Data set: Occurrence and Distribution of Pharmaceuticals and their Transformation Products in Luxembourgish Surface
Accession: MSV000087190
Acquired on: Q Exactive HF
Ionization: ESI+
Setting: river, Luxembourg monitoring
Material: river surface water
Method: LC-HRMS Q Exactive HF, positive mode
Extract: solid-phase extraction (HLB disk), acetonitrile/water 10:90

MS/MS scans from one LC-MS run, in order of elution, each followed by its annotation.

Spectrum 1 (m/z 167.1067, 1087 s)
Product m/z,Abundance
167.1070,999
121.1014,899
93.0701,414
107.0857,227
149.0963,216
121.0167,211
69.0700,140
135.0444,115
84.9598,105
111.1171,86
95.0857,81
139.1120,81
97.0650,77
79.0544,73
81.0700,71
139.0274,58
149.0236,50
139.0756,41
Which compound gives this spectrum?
The ion is C10H15O2+. (p = 1.00)

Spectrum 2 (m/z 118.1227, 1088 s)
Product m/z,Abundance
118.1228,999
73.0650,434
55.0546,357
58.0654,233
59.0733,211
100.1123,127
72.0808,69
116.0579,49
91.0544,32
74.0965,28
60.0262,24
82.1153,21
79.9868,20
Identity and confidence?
Likely formula C6H15NO ([M+H]+, ion C6H16NO+). (p = 0.89).
Possible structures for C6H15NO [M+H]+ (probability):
2-(Dimethylamino)-2-methylpropan-1-ol, CN(C)C(C)(C)CO (0.10)
4-(dimethylamino)butan-1-ol, CN(C)CCCCO (0.08)
not listed (0.82)

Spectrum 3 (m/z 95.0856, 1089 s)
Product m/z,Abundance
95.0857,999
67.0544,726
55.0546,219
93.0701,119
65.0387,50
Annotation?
The ion is C7H11+. (p = 1.00)

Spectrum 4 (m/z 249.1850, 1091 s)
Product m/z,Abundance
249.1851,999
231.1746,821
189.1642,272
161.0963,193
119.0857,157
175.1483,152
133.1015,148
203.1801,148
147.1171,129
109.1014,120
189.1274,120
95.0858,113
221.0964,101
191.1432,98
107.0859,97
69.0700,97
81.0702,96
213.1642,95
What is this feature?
Likely formula C16H24O2 ([M+H]+, ion C16H25O2+). (p = 0.81).
Possible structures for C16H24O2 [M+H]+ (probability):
CC1=C2CC3CC(CO)C(C)C2(CC1=O)C3(C)C (0.08)
CCC12CCC3=C(C)C(=O)CCC3C1CCC2O (0.03)
C=C1CC2(C)CC3C(C(C)(C)O)CC(C)(C2=O)C13 (0.03)
not listed (0.86)

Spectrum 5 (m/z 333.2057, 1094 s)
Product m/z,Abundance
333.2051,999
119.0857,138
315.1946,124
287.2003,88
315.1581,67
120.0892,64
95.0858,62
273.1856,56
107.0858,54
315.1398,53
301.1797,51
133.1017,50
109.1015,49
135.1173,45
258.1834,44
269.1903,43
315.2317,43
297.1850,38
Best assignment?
The ion is C20H29O4+. (p = 0.99).
Possible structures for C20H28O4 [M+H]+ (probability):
Gibberellin A12, C=C1CC23CC1CCC2C1(C)CCCC(C)(C(=O)O)C1C3C(=O)O (0.08)
pinusolidic acid, C=C1CCC2C(C)(C(=O)O)CCCC2(C)C1CCC1=CCOC1=O (0.03)
not listed (0.89)

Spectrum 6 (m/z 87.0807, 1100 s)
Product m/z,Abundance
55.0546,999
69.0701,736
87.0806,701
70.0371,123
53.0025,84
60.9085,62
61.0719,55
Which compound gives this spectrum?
Likely formula C5H10O ([M+H]+, ion C5H11O+). Likely class: Organooxygen compounds. (p = 0.96).
Possible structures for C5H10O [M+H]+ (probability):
Pentanal, CCCCC=O (0.06)
2-Pentanone, CCCC(C)=O (0.05)
Isovaleraldehyde, CC(C)CC=O (0.05)
not listed (0.84)

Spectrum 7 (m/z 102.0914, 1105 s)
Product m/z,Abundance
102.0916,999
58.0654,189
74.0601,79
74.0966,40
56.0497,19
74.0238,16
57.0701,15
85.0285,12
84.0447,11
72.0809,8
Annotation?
The ion is C5H12NO+. (p = 1.00)

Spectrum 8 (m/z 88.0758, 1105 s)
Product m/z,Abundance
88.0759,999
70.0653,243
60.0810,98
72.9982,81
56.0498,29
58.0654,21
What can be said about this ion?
Likely formula C4H9NO ([M+H]+, ion C4H10NO+). (p = 0.99).
Possible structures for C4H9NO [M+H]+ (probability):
2-(1-Aziridinyl)ethanol, OCCN1CC1 (0.16)
butanal oxime, CCCC=NO (0.03)
N-propylformamide, CCCNC=O (0.03)
not listed (0.78)

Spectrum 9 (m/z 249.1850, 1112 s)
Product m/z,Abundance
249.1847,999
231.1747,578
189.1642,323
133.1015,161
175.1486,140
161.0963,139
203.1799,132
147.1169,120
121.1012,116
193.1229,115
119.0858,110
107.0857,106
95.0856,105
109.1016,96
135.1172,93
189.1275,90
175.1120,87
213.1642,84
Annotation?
The ion is C16H25O2+. (p = 1.00)

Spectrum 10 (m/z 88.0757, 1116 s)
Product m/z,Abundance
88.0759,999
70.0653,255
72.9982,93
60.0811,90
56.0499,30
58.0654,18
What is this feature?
The ion is C4H10NO+. Possibly formed in the source. (p = 1.00)

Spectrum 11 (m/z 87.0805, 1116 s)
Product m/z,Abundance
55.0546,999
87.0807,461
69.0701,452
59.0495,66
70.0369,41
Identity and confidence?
Likely formula C5H10O ([M+H]+, ion C5H11O+). Likely class: Organooxygen compounds. (p = 0.97).
Possible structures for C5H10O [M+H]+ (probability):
Pentanal, CCCCC=O (0.37)
Isovaleraldehyde, CC(C)CC=O (0.07)
2-methylbutanal, CCC(C)C=O (0.06)
2-methyl-3-buten-2-ol, C=CC(C)(C)O (0.05)
not listed (0.45)

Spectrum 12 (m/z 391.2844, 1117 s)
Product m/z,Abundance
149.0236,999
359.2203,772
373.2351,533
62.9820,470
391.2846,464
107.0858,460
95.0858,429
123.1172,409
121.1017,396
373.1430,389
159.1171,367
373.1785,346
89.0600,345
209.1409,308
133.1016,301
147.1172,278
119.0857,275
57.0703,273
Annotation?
The ion is C24H39O4+. (p = 0.94)

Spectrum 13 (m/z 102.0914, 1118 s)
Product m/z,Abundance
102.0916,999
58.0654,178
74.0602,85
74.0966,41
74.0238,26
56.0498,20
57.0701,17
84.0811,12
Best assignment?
The ion is C5H12NO+. (p = 1.00)

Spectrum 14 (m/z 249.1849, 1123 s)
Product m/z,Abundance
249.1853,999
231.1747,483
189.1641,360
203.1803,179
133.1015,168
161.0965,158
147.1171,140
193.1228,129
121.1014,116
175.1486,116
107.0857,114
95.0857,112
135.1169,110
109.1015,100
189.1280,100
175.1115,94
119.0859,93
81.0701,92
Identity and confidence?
The ion is C16H25O2+. (p = 1.00)

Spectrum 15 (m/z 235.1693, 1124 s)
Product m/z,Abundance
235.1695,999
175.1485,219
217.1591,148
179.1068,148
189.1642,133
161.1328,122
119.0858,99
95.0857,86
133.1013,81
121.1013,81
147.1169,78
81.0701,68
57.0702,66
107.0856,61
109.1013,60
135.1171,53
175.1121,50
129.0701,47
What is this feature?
The ion is C15H23O2+. (p = 1.00)

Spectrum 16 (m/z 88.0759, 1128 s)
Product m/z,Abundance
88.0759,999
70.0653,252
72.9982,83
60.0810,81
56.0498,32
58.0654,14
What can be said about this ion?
Likely formula C4H9NO ([M+H]+, ion C4H10NO+). (p = 0.99).
Possible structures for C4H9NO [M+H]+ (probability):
2-(1-Aziridinyl)ethanol, OCCN1CC1 (0.16)
butanal oxime, CCCC=NO (0.03)
N-propylformamide, CCCNC=O (0.03)
not listed (0.78)

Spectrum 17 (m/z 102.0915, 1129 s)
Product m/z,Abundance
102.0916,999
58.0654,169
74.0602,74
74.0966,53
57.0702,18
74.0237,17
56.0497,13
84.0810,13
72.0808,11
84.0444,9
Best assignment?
The ion is C5H12NO+. (p = 1.00)

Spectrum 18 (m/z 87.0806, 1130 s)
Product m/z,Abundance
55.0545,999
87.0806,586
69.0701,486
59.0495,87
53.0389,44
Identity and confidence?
Likely formula C5H10O ([M+H]+, ion C5H11O+). Likely class: Organooxygen compounds. (p = 1.00).
Possible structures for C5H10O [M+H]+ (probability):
Pentanal, CCCCC=O (0.06)
2-Pentanone, CCCC(C)=O (0.05)
Isovaleraldehyde, CC(C)CC=O (0.05)
not listed (0.84)

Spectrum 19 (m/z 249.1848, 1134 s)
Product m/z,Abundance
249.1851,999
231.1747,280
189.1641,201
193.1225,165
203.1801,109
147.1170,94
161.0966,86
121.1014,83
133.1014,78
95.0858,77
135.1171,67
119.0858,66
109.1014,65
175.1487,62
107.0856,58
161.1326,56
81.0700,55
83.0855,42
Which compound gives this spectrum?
The ion is C16H25O2+. (p = 1.00)

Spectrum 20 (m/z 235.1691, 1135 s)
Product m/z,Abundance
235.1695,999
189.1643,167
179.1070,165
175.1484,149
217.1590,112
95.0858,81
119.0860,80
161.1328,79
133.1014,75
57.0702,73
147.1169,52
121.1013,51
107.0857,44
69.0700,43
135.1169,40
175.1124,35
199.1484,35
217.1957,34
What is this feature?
The ion is C15H23O2+. (p = 1.00)

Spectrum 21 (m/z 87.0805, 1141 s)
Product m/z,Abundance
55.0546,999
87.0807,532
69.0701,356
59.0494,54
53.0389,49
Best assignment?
Likely formula C5H10O ([M+H]+, ion C5H11O+). Likely class: Organooxygen compounds. (p = 1.00).
Possible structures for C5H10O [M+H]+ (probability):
Pentanal, CCCCC=O (0.06)
2-Pentanone, CCCC(C)=O (0.05)
Isovaleraldehyde, CC(C)CC=O (0.05)
not listed (0.84)

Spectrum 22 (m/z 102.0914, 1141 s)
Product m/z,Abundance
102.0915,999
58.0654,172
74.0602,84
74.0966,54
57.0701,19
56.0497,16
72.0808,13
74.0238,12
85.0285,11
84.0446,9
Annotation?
The ion is C5H12NO+. (p = 1.00)

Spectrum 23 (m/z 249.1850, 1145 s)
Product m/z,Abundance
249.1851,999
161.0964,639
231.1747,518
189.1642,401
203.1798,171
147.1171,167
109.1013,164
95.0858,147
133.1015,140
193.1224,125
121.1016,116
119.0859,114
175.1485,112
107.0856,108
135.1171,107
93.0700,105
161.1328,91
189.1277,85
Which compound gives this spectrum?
The ion is C16H25O2+. (p = 1.00)

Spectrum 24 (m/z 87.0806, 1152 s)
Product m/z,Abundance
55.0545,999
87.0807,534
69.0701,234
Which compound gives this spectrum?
Likely formula C5H10O ([M+H]+, ion C5H11O+). Likely class: Organooxygen compounds. (p = 1.00).
Possible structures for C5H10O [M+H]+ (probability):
Pentanal, CCCCC=O (0.06)
2-Pentanone, CCCC(C)=O (0.05)
Isovaleraldehyde, CC(C)CC=O (0.05)
not listed (0.84)

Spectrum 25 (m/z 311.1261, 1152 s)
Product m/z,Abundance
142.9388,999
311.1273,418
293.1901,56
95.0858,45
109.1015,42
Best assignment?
Not annotated.

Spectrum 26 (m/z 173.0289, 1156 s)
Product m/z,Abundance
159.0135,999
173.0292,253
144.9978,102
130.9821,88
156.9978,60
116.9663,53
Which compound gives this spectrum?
Unknown.

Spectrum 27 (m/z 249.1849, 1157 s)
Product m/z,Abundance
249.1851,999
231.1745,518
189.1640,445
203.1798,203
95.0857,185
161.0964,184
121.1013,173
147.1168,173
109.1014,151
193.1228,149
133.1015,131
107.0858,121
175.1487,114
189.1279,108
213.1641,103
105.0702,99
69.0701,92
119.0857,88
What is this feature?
The ion is C16H25O2+. (p = 1.00)

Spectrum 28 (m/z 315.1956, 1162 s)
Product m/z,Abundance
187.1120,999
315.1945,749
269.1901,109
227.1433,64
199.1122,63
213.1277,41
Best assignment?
[M+H]+, C20H26O3, CC(C)c1ccc2c(c1)C(=O)CC1C(C)(C(=O)O)CCCC21C, 1,4a-dimethyl-9-oxo-7-propan-2-yl-3,4,10,10a-tetrahydro-2H-phenanthrene-1-carboxylic acid [level 2] A positional isomer or stereoisomer could give the same spectrum. Compound class: Lipids and lipid-like molecules / Prenol lipids.

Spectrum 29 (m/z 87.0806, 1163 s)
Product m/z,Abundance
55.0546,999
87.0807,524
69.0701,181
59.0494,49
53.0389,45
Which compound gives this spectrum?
Likely formula C5H10O ([M+H]+, ion C5H11O+). Likely class: Organooxygen compounds. (p = 1.00).
Possible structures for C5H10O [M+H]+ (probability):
Pentanal, CCCCC=O (0.06)
2-Pentanone, CCCC(C)=O (0.05)
Isovaleraldehyde, CC(C)CC=O (0.05)
not listed (0.84)
